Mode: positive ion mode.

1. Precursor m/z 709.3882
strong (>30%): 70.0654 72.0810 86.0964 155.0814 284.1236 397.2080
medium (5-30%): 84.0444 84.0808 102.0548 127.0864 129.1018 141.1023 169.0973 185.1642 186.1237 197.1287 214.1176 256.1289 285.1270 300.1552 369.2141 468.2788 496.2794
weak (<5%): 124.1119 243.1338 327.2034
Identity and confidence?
Likely formula C32H52N8O10 ([M+H]+, ion C32H53N8O10+). Retention time: 3.9 min.
Peaks:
  496.2794 = C28H38N3O5+
  284.1236 = C12H18N3O5+
  256.1289 = C11H18N3O4+
  243.1338 = C11H19N2O4+
  214.1176 = C9H16N3O3+
  197.1287 = C10H17N2O2+
  186.1237 = C8H16N3O2+
  185.1642 = C10H21N2O+
  169.0973 = C8H13N2O2+
  155.0814 = C7H11N2O2+
  141.1023 = C7H13N2O+
  129.1018 = C6H13N2O+
  127.0864 = C6H11N2O+
  124.1119 = C8H14N+
  102.0548 = C4H8NO2+
  86.0964 = C5H12N+
  84.0808 = C5H10N+
  84.0444 = C4H6NO+
  72.0810 = C4H10N+
  70.0654 = C4H8N+

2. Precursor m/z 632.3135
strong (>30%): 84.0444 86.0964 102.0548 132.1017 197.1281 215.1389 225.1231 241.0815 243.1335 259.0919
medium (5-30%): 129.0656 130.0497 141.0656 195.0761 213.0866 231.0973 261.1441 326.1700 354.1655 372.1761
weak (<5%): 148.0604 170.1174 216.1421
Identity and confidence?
Likely formula C27H45N5O12 ([M+H]+, ion C27H46N5O12+). Retention time: 4.0 min.
Peaks:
  372.1761 = C16H26N3O7+
  354.1655 = C16H24N3O6+
  326.1700 = C15H24N3O5+
  261.1441 = C11H21N2O5+
  259.0919 = C10H15N2O6+
  243.1335 = C11H19N2O4+
  241.0815 = C10H13N2O5+
  231.0973 = C9H15N2O5+
  225.1231 = C11H17N2O3+
  215.1389 = C10H19N2O3+
  213.0866 = C9H13N2O4+
  197.1281 = C10H17N2O2+
  195.0761 = C9H11N2O3+
  170.1174 = C9H16NO2+
  148.0604 = C5H10NO4+
  141.0656 = C6H9N2O2+
  132.1017 = C6H14NO2+
  130.0497 = C5H8NO3+
  129.0656 = C5H9N2O2+
  102.0548 = C4H8NO2+
  86.0964 = C5H12N+
  84.0444 = C4H6NO+

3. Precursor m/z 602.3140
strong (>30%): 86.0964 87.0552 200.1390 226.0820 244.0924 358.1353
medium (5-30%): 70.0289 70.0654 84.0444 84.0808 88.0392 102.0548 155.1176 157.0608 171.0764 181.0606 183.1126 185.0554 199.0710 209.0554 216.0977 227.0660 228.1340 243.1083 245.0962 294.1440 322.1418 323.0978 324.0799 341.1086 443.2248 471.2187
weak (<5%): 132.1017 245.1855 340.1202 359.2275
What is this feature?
Likely formula C25H43N7O10 ([M+H]+, ion C25H44N7O10+). Retention time: 4.0 min.
Peaks:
  471.2187 = C19H31N6O8+ loss of C6H13NO2
  443.2248 = C18H31N6O7+ loss of C7H13NO3
  358.1353 = C13H20N5O7+
  341.1086 = C13H17N4O7+
  340.1202 = C8H18N7O8+
  322.1418 = C16H16N7O+
  294.1440 = C14H20N3O4+
  245.1855 = C12H25N2O3+
  244.0924 = C9H14N3O5+
  228.1340 = C10H18N3O3+
  227.0660 = C9H11N2O5+
  226.0820 = C9H12N3O4+
  216.0977 = C8H14N3O4+
  209.0554 = C9H9N2O4+
  200.1390 = C9H18N3O2+
  199.0710 = C8H11N2O4+
  185.0554 = C7H9N2O4+
  183.1126 = C9H15N2O2+
  181.0606 = C8H9N2O3+
  171.0764 = C7H11N2O3+
  157.0608 = C6H9N2O3+
  155.1176 = C8H15N2O+
  132.1017 = C6H14NO2+
  102.0548 = C4H8NO2+
  88.0392 = C3H6NO2+
  87.0552 = C3H7N2O+
  86.0964 = C5H12N+
  84.0808 = C5H10N+
  84.0444 = C4H6NO+
  70.0654 = C4H8N+
  70.0289 = C3H4NO+

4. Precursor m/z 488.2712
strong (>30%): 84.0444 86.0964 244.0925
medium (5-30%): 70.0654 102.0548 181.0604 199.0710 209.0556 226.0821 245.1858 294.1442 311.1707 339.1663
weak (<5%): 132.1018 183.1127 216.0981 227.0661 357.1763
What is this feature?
Likely formula C21H37N5O8 ([M+H]+, ion C21H38N5O8+). Retention time: 4.0 min.
Peaks:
  357.1763 = C15H25N4O6+ loss of C6H13NO2
  339.1663 = C15H23N4O5+ loss of C6H15NO3
  294.1442 = C14H20N3O4+ loss of C7H18N2O4
  245.1858 = C12H25N2O3+
  244.0925 = C9H14N3O5+
  227.0661 = C9H11N2O5+
  226.0821 = C9H12N3O4+
  216.0981 = C8H14N3O4+
  209.0556 = C9H9N2O4+
  199.0710 = C8H11N2O4+
  183.1127 = C9H15N2O2+
  181.0604 = C8H9N2O3+
  132.1018 = C6H14NO2+
  102.0548 = C4H8NO2+
  86.0964 = C5H12N+
  84.0444 = C4H6NO+
  70.0654 = C4H8N+

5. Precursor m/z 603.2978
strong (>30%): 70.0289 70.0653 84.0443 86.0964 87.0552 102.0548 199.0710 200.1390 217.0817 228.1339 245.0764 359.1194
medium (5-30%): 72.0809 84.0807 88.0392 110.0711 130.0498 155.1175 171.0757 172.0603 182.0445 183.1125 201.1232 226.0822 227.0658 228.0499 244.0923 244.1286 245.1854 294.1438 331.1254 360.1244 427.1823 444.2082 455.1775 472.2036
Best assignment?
Likely formula C25H42N6O11 ([M+H]+, ion C25H43N6O11+). Retention time: 4.0 min.
Peaks:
  472.2036 = C19H30N5O9+ loss of C6H13NO2
  455.1775 = C19H27N4O9+ loss of C6H16N2O2
  444.2082 = C18H30N5O8+ loss of C7H13NO3
  427.1823 = C18H27N4O8+ loss of C7H16N2O3
  359.1194 = C13H19N4O8+
  331.1254 = C12H19N4O7+
  294.1438 = C14H20N3O4+
  245.1854 = C12H25N2O3+
  245.0764 = C9H13N2O6+
  244.1286 = C10H18N3O4+
  244.0923 = C9H14N3O5+
  228.1339 = C10H18N3O3+
  228.0499 = C9H10NO6+
  227.0658 = C9H11N2O5+
  226.0822 = C9H12N3O4+
  217.0817 = C8H13N2O5+
  201.1232 = C9H17N2O3+
  200.1390 = C9H18N3O2+
  199.0710 = C8H11N2O4+
  183.1125 = C9H15N2O2+
  182.0445 = C8H8NO4+
  172.0603 = C7H10NO4+
  171.0757 = C7H11N2O3+
  155.1175 = C8H15N2O+
  130.0498 = C5H8NO3+
  110.0711 = C5H8N3+
  102.0548 = C4H8NO2+
  88.0392 = C3H6NO2+
  87.0552 = C3H7N2O+
  86.0964 = C5H12N+
  84.0807 = C5H10N+
  84.0443 = C4H6NO+
  72.0809 = C4H10N+
  70.0653 = C4H8N+
  70.0289 = C3H4NO+

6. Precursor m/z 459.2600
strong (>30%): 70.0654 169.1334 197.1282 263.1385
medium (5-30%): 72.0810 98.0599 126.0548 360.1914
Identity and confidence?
Likely formula C24H34N4O5 ([M+H]+, ion C24H35N4O5+). Retention time: 4.1 min.
Peaks:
  360.1914 = C19H26N3O4+ loss of C5H9NO
  263.1385 = C14H19N2O3+ loss of C10H16N2O2
  197.1282 = C10H17N2O2+
  169.1334 = C9H17N2O+
  126.0548 = C6H8NO2+
  98.0599 = C5H8NO+
  72.0810 = C4H10N+
  70.0654 = C4H8N+
Chance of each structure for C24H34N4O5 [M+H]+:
  CC(C)C(N)C(=O)N1CCCC1C(=O)N1CCCC1C(=O)NC(Cc1ccccc1)C(=O)O (in silico) 0.22
  none of these 0.78

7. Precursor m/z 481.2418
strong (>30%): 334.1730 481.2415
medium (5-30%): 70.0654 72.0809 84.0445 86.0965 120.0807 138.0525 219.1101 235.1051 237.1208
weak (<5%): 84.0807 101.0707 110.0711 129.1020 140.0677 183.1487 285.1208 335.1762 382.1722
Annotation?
Likely formula C24H34N4O5 ([M+Na]+, ion C24H34N4NaO5+). Retention time: 4.1 min.
Peaks:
  481.2415 = C24H34N4NaO5+ (precursor)
  382.1722 = C19H25N3NaO4+ loss of C5H9NO
  334.1730 = C15H25N3NaO4+ loss of C9H9NO
  285.1208 = C14H18N2NaO3+ loss of C10H16N2O2
  237.1208 = C10H18N2NaO3+
  235.1051 = C10H16N2NaO3+
  219.1101 = C10H16N2NaO2+
  183.1487 = C10H19N2O+
  140.0677 = C5H11NNaO2+
  138.0525 = C5H9NNaO2+
  129.1020 = C6H13N2O+
  120.0807 = C8H10N+
  110.0711 = C5H8N3+
  101.0707 = C4H9N2O+
  86.0965 = C5H12N+
  84.0807 = C5H10N+
  84.0445 = C4H6NO+
  72.0809 = C4H10N+
  70.0654 = C4H8N+
Chance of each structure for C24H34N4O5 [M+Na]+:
  CC(C)C(N)C(=O)N1CCCC1C(=O)N1CCCC1C(=O)NC(Cc1ccccc1)C(=O)O (in silico) 0.22
  none of these 0.78

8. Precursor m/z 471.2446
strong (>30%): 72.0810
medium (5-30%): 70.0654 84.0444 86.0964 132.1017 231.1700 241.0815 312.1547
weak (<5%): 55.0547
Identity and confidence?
The ion is C21H35N4O8+. Retention time: 4.1 min.
Peaks:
  312.1547 = C14H22N3O5+ loss of C7H13NO3
  241.0815 = C10H13N2O5+
  231.1700 = C11H23N2O3+
  132.1017 = C6H14NO2+
  86.0964 = C5H12N+
  84.0444 = C4H6NO+
  72.0810 = C4H10N+
  70.0654 = C4H8N+
  55.0547 = C4H7+

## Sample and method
Organism or sample type: Escherichia coli
Instrument: Q Exactive
Preparation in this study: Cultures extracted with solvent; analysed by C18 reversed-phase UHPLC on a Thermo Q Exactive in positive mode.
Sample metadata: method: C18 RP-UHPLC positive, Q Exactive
Dataset: cheese cultures - Jan 2018
